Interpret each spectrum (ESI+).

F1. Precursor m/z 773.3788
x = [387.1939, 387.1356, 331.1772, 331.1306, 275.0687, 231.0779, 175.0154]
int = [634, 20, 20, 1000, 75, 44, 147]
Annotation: Unassigned. Retention time: 550 s.

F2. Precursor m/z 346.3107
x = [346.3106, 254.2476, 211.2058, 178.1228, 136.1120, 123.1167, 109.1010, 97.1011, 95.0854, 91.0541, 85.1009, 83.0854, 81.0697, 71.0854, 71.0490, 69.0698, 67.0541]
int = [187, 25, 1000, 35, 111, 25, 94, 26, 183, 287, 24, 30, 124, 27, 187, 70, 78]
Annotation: Ion C23H40NO+, likely [M]+ of C23H40NO; structure open. Likely class: Benzene and substituted derivatives. Retention time: 551 s.
Candidates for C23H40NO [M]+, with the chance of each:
  0.17 CCCCCCCCCCC(=O)CCC[N+](C)(C)Cc1ccccc1 (in silico)
  0.83 none of these
Annotated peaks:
  67.0541 C5H7+
  69.0698 C5H9+
  71.0490 C4H7O+
  81.0697 C6H9+
  91.0541 C7H7+
  95.0854 C7H11+
  109.1010 C8H13+
  136.1120 C9H14N+
  211.2058 C14H27O+
  346.3106 precursor

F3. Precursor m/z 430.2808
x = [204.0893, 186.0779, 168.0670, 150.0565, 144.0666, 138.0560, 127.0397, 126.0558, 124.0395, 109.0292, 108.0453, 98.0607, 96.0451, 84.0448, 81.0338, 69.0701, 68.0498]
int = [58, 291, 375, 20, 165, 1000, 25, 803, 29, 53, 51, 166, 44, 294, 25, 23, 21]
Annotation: Unknown. Retention time: 555 s.

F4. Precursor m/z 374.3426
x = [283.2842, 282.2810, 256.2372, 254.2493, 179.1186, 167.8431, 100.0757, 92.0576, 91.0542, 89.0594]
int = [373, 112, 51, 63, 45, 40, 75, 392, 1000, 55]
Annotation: The ion is C25H44NO+. Retention time: 557 s.
Annotated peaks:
  91.0542 C7H7+
  100.0757 C5H10NO+

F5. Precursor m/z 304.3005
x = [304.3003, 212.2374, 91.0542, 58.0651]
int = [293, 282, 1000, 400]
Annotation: Benzododecinium, CCCCCCCCCCCC[N+](C)(C)Cc1ccccc1 or a close isomer (C21H38N, [M]+). Likely class: Benzene and substituted derivatives. Retention time: 559 s.
Candidates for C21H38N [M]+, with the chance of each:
  0.97 Benzododecinium, CCCCCCCCCCCC[N+](C)(C)Cc1ccccc1
  0.03 none of these
Annotated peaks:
  58.0651 C3H8N+
  91.0542 C7H7+
  212.2374 C14H30N+ (loss of C7H8)
  304.3003 precursor

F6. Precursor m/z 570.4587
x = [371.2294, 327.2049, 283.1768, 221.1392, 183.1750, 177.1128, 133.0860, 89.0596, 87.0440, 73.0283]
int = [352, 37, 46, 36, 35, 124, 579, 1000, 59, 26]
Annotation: Ion C29H64NO9+, likely [M+NH4]+ of C29H60O9; structure open. Likely class: Organooxygen compounds. Retention time: 563 s.
Candidates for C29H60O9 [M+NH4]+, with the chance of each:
  0.26 CCCCCCCCCCCC(C)OCCOCCOCCOCCOCCOCCOCCOCCO
  0.14 CCCCCCCCCCCCCOCCOCCOCCOCCOCCOCCOCCOCCO
  0.04 CCCCCCCCCCC(CC)OCCOCCOCCOCCOCCOCCOCCOCCO (in silico)
  0.03 CCCCCCC(CCCCCC)OCCOCCOCCOCCOCCOCCOCCOCCO (in silico)
  0.53 none of these
Annotated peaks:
  87.0440 C4H7O2+
  89.0596 C4H9O2+
  133.0860 C6H13O3+
  177.1128 C8H17O4+

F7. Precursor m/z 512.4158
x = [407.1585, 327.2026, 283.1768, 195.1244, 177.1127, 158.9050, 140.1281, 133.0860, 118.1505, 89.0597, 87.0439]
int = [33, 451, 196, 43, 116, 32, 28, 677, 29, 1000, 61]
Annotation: Ion C26H58NO8+, likely [M+NH4]+ of C26H54O8; structure open. Likely class: Organooxygen compounds. Retention time: 566 s.
Candidates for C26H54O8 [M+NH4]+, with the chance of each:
  0.30 Dodecylheptaglycol, CCCCCCCCCCCCOCCOCCOCCOCCOCCOCCOCCO
  0.05 CCCCCCCCCCC(C)OCCOCCOCCOCCOCCOCCOCCO (in silico)
  0.65 none of these
Annotated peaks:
  87.0439 C4H7O2+
  89.0597 C4H9O2+
  133.0860 C6H13O3+
  177.1127 C8H17O4+

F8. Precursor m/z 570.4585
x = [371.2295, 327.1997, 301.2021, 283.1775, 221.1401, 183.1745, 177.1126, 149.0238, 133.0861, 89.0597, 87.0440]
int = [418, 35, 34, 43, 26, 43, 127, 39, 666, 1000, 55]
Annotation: Ion C29H64NO9+, likely [M+NH4]+ of C29H60O9; structure open. Likely class: Organooxygen compounds. Retention time: 567 s.
Candidates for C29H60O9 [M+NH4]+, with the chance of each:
  0.26 CCCCCCCCCCCC(C)OCCOCCOCCOCCOCCOCCOCCOCCO
  0.14 CCCCCCCCCCCCCOCCOCCOCCOCCOCCOCCOCCOCCO
  0.04 CCCCCCCCCCC(CC)OCCOCCOCCOCCOCCOCCOCCOCCO (in silico)
  0.03 CCCCCCC(CCCCCC)OCCOCCOCCOCCOCCOCCOCCOCCO (in silico)
  0.53 none of these
Annotated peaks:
  87.0440 C4H7O2+
  89.0597 C4H9O2+
  133.0861 C6H13O3+
  177.1126 C8H17O4+
  183.1745 C12H23O+

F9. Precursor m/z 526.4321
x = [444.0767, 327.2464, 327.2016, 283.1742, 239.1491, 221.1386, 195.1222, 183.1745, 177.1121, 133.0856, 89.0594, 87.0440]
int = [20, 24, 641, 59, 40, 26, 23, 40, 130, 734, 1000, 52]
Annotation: Ion C27H60NO8+, likely [M+NH4]+ of C27H56O8; structure open. Likely class: Organooxygen compounds. Retention time: 567 s.
Candidates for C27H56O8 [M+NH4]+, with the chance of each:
  0.19 CCCCCCCCCCCCCOCCOCCOCCOCCOCCOCCOCCO
  0.10 CCCCCCCCCCCC(C)OCCOCCOCCOCCOCCOCCOCCO (in silico)
  0.71 none of these
Annotated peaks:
  87.0440 C4H7O2+
  183.1745 C12H23O+
  283.1742 C12H27O7+
  327.2016 C14H31O8+

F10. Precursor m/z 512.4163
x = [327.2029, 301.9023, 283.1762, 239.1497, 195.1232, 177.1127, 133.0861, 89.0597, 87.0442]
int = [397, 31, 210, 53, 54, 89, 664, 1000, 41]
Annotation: Ion C26H58NO8+, likely [M+NH4]+ of C26H54O8; structure open. Likely class: Organooxygen compounds. Retention time: 570 s.
Candidates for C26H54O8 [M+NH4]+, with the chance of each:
  0.30 Dodecylheptaglycol, CCCCCCCCCCCCOCCOCCOCCOCCOCCOCCOCCO
  0.05 CCCCCCCCCCC(C)OCCOCCOCCOCCOCCOCCOCCO (in silico)
  0.65 none of these
Annotated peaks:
  87.0442 C4H7O2+
  89.0597 C4H9O2+
  133.0861 C6H13O3+
  177.1127 C8H17O4+
  195.1232 C8H19O5+
  239.1497 C10H23O6+

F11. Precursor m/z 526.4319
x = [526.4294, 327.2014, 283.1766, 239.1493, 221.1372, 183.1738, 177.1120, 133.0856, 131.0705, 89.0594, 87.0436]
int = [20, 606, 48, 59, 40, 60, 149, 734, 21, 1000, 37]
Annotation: Ion C27H60NO8+, likely [M+NH4]+ of C27H56O8; structure open. Likely class: Organooxygen compounds. Retention time: 571 s.
Candidates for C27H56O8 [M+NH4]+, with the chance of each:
  0.19 CCCCCCCCCCCCCOCCOCCOCCOCCOCCOCCOCCO
  0.10 CCCCCCCCCCCC(C)OCCOCCOCCOCCOCCOCCOCCO (in silico)
  0.71 none of these
Annotated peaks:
  183.1738 C12H23O+
  239.1493 C10H23O6+
  327.2014 C14H31O8+
  526.4294 precursor

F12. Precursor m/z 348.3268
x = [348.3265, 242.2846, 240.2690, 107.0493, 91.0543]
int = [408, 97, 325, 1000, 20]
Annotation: The ion is C23H42NO+. Retention time: 571 s.
Annotated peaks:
  107.0493 C7H7O+
  240.2690 C16H34N+
  242.2846 C16H36N+
  348.3265 precursor

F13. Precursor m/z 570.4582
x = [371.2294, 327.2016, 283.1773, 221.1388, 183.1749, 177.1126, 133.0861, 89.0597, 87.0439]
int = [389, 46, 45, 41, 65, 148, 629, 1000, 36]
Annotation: Ion C29H64NO9+, likely [M+NH4]+ of C29H60O9; structure open. Likely class: Organooxygen compounds. Retention time: 572 s.
Candidates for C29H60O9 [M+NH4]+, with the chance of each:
  0.26 CCCCCCCCCCCC(C)OCCOCCOCCOCCOCCOCCOCCOCCO
  0.14 CCCCCCCCCCCCCOCCOCCOCCOCCOCCOCCOCCOCCO
  0.04 CCCCCCCCCCC(CC)OCCOCCOCCOCCOCCOCCOCCOCCO (in silico)
  0.03 CCCCCCC(CCCCCC)OCCOCCOCCOCCOCCOCCOCCOCCO (in silico)
  0.53 none of these
Annotated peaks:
  89.0597 C4H9O2+
  133.0861 C6H13O3+
  177.1126 C8H17O4+
  183.1749 C12H23O+
  221.1388 C10H21O5+
  327.2016 C14H31O8+

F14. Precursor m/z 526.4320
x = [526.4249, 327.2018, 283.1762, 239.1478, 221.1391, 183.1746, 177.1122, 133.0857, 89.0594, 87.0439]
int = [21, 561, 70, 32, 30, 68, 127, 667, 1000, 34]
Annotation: Ion C27H60NO8+, likely [M+NH4]+ of C27H56O8; structure open. Likely class: Organooxygen compounds. Retention time: 575 s.
Candidates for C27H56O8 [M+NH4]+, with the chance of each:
  0.19 CCCCCCCCCCCCCOCCOCCOCCOCCOCCOCCOCCO
  0.10 CCCCCCCCCCCC(C)OCCOCCOCCOCCOCCOCCOCCO (in silico)
  0.71 none of these
Annotated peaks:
  183.1746 C12H23O+
  327.2018 C14H31O8+
  526.4249 precursor

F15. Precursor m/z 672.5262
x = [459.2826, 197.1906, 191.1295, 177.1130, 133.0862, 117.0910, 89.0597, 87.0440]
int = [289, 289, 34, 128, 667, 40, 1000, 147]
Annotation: Ion C34H74NO11+, likely [M+NH4]+ of C34H70O11; structure open. Likely class: Organooxygen compounds. Retention time: 576 s.
Candidates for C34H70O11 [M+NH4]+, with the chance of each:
  0.28 CCCCCCCCCCCCCCOCCOCCOCCOCCOCCOCCOCCOCCOCCOCCO
  0.05 CCCCCCCCCCCCC(C)OCCOCCOCCOCCOCCOCCOCCOCCOCCOCCO (in silico)
  0.67 none of these
Annotated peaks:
  87.0440 C4H7O2+
  89.0597 C4H9O2+
  133.0862 C6H13O3+
  177.1130 C8H17O4+
  197.1906 C13H25O+

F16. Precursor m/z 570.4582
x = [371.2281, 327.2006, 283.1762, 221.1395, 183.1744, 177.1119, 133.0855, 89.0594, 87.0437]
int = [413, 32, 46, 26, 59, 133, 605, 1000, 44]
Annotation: Ion C29H64NO9+, likely [M+NH4]+ of C29H60O9; structure open. Likely class: Organooxygen compounds. Retention time: 576 s.
Candidates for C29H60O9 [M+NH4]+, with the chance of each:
  0.26 CCCCCCCCCCCC(C)OCCOCCOCCOCCOCCOCCOCCOCCO
  0.14 CCCCCCCCCCCCCOCCOCCOCCOCCOCCOCCOCCOCCO
  0.04 CCCCCCCCCCC(CC)OCCOCCOCCOCCOCCOCCOCCOCCO (in silico)
  0.03 CCCCCCC(CCCCCC)OCCOCCOCCOCCOCCOCCOCCOCCO (in silico)
  0.53 none of these
Annotated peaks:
  87.0437 C4H7O2+
  89.0594 C4H9O2+
  133.0855 C6H13O3+
  177.1119 C8H17O4+
  183.1744 C12H23O+
  371.2281 C16H35O9+

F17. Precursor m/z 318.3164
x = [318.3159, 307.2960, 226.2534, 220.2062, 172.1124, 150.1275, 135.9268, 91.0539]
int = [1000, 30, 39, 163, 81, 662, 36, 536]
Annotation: The ion is C22H40N+. Likely class: Benzene and substituted derivatives. Retention time: 578 s.
Annotated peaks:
  91.0539 C7H7+
  150.1275 C10H16N+
  220.2062 C15H26N+ (loss of C7H14)
  226.2534 C15H32N+ (loss of C7H8)
  318.3159 precursor

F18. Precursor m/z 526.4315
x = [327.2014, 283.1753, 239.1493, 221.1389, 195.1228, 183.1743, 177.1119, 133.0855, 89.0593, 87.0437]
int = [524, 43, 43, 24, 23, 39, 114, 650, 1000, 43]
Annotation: Ion C27H60NO8+, likely [M+NH4]+ of C27H56O8; structure open. Likely class: Organooxygen compounds. Retention time: 579 s.
Candidates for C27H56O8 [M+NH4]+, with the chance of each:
  0.19 CCCCCCCCCCCCCOCCOCCOCCOCCOCCOCCOCCO
  0.10 CCCCCCCCCCCC(C)OCCOCCOCCOCCOCCOCCOCCO (in silico)
  0.71 none of these
Annotated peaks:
  87.0437 C4H7O2+
  239.1493 C10H23O6+
  283.1753 C12H27O7+
  327.2014 C14H31O8+

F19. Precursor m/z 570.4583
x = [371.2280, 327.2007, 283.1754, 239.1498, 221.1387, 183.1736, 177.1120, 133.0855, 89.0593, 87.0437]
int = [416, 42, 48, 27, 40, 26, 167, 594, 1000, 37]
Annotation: Ion C29H64NO9+, likely [M+NH4]+ of C29H60O9; structure open. Likely class: Organooxygen compounds. Retention time: 580 s.
Candidates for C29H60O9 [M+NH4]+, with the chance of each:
  0.26 CCCCCCCCCCCC(C)OCCOCCOCCOCCOCCOCCOCCOCCO
  0.14 CCCCCCCCCCCCCOCCOCCOCCOCCOCCOCCOCCOCCO
  0.04 CCCCCCCCCCC(CC)OCCOCCOCCOCCOCCOCCOCCOCCO (in silico)
  0.03 CCCCCCC(CCCCCC)OCCOCCOCCOCCOCCOCCOCCOCCO (in silico)
  0.53 none of these
Annotated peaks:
  89.0593 C4H9O2+
  133.0855 C6H13O3+
  177.1120 C8H17O4+
  221.1387 C10H21O5+
  283.1754 C12H27O7+
  327.2007 C14H31O8+
  371.2280 C16H35O9+

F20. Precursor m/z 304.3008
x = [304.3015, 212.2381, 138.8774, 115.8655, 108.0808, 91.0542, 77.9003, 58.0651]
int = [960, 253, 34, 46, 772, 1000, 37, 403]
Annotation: Benzododecinium, CCCCCCCCCCCC[N+](C)(C)Cc1ccccc1 or a close isomer (C21H38N, [M]+). Likely class: Benzene and substituted derivatives. Retention time: 580 s.
Candidates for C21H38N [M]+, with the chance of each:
  0.93 Benzododecinium, CCCCCCCCCCCC[N+](C)(C)Cc1ccccc1
  0.07 none of these
Annotated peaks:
  58.0651 C3H8N+
  91.0542 C7H7+
  108.0808 C7H10N+
  212.2381 C14H30N+ (loss of C7H8)
  304.3015 precursor

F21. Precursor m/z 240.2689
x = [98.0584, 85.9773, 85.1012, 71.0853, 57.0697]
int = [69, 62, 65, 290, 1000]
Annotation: The ion is C16H34N+. Retention time: 584 s.
Annotated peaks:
  57.0697 C4H9+
  71.0853 C5H11+
  85.1012 C6H13+

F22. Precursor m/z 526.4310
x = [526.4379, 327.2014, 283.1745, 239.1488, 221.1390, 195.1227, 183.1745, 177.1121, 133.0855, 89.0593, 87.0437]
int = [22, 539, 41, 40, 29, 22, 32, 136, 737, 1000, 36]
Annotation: Ion C27H60NO8+, likely [M+NH4]+ of C27H56O8; structure open. Likely class: Organooxygen compounds. Retention time: 584 s.
Candidates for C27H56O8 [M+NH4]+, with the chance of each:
  0.19 CCCCCCCCCCCCCOCCOCCOCCOCCOCCOCCOCCO
  0.10 CCCCCCCCCCCC(C)OCCOCCOCCOCCOCCOCCOCCO (in silico)
  0.71 none of these
Annotated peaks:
  283.1745 C12H27O7+
  327.2014 C14H31O8+

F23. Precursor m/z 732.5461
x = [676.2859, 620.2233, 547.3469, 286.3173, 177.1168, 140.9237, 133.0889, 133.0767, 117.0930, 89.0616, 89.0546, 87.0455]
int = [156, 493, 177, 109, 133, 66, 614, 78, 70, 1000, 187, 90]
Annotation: No annotation. Retention time: 584 s.

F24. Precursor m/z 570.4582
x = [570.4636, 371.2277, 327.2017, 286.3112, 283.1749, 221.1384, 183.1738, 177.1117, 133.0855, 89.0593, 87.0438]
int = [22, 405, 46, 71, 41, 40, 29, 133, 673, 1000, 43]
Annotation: Ion C29H64NO9+, likely [M+NH4]+ of C29H60O9; structure open. Likely class: Organooxygen compounds. Retention time: 585 s.
Candidates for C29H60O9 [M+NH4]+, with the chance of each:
  0.26 CCCCCCCCCCCC(C)OCCOCCOCCOCCOCCOCCOCCOCCO
  0.14 CCCCCCCCCCCCCOCCOCCOCCOCCOCCOCCOCCOCCO
  0.04 CCCCCCCCCCC(CC)OCCOCCOCCOCCOCCOCCOCCOCCO (in silico)
  0.03 CCCCCCC(CCCCCC)OCCOCCOCCOCCOCCOCCOCCOCCO (in silico)
  0.53 none of these
Annotated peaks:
  87.0438 C4H7O2+
  89.0593 C4H9O2+
  133.0855 C6H13O3+
  177.1117 C8H17O4+
  221.1384 C10H21O5+
  283.1749 C12H27O7+
  286.3112 C18H40NO+
  327.2017 C14H31O8+
  371.2277 C16H35O9+
  570.4636 precursor

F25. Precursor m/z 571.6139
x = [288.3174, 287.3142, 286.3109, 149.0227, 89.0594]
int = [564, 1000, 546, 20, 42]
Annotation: Not annotated. Retention time: 585 s.

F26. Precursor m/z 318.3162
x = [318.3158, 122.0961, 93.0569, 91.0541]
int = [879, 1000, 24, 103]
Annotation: The ion is C22H40N+. Retention time: 586 s.
Annotated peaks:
  91.0541 C7H7+
  122.0961 C8H12N+
  318.3158 precursor

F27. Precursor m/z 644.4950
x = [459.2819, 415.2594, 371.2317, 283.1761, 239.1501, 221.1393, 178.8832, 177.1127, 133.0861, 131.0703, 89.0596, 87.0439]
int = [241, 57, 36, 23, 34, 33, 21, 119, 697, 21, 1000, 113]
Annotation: Ion C32H70NO11+, likely [M+NH4]+ of C32H66O11; structure open. Likely class: Organooxygen compounds. Retention time: 590 s.
Candidates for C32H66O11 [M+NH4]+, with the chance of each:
  0.37 CCCCCCCCCCCCOCCOCCOCCOCCOCCOCCOCCOCCOCCOCCO
  0.06 CC(C)CC(C)CC(CC(C)C)OCCOCCOCCOCCOCCOCCOCCOCCOCCOCCO
  0.04 CCCCCCCCCCC(C)OCCOCCOCCOCCOCCOCCOCCOCCOCCOCCO (in silico)
  0.53 none of these
Annotated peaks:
  87.0439 C4H7O2+
  89.0596 C4H9O2+
  133.0861 C6H13O3+
  177.1127 C8H17O4+

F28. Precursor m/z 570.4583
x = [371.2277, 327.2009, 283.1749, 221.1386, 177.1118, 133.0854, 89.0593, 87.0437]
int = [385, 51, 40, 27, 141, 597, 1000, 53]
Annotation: Ion C29H64NO9+, likely [M+NH4]+ of C29H60O9; structure open. Likely class: Organooxygen compounds. Retention time: 593 s.
Candidates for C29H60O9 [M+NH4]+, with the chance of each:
  0.26 CCCCCCCCCCCC(C)OCCOCCOCCOCCOCCOCCOCCOCCO
  0.14 CCCCCCCCCCCCCOCCOCCOCCOCCOCCOCCOCCOCCO
  0.04 CCCCCCCCCCC(CC)OCCOCCOCCOCCOCCOCCOCCOCCO (in silico)
  0.03 CCCCCCC(CCCCCC)OCCOCCOCCOCCOCCOCCOCCOCCO (in silico)
  0.53 none of these
Annotated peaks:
  87.0437 C4H7O2+
  89.0593 C4H9O2+
  133.0854 C6H13O3+
  177.1118 C8H17O4+
  327.2009 C14H31O8+
  371.2277 C16H35O9+

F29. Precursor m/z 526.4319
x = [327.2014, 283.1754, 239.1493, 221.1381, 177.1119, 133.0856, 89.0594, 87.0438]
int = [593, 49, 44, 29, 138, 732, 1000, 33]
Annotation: Ion C27H60NO8+, likely [M+NH4]+ of C27H56O8; structure open. Likely class: Organooxygen compounds. Retention time: 594 s.
Candidates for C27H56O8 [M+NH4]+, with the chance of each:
  0.19 CCCCCCCCCCCCCOCCOCCOCCOCCOCCOCCOCCO
  0.10 CCCCCCCCCCCC(C)OCCOCCOCCOCCOCCOCCOCCO (in silico)
  0.71 none of these
Annotated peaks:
  239.1493 C10H23O6+
  283.1754 C12H27O7+
  327.2014 C14H31O8+

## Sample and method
Organism or sample type: Escherichia coli
Acquired on: Orbitrap ID-X
Preparation in this study: Culture extracts made by butanol extraction, XAD resin adsorption or methanol pellet extraction; non-targeted LC-MS/MS on an Orbitrap ID-X.
This injection: genotype: empty vector control; method: Orbitrap ID-X LC-MS/MS; extract: butanol
Project: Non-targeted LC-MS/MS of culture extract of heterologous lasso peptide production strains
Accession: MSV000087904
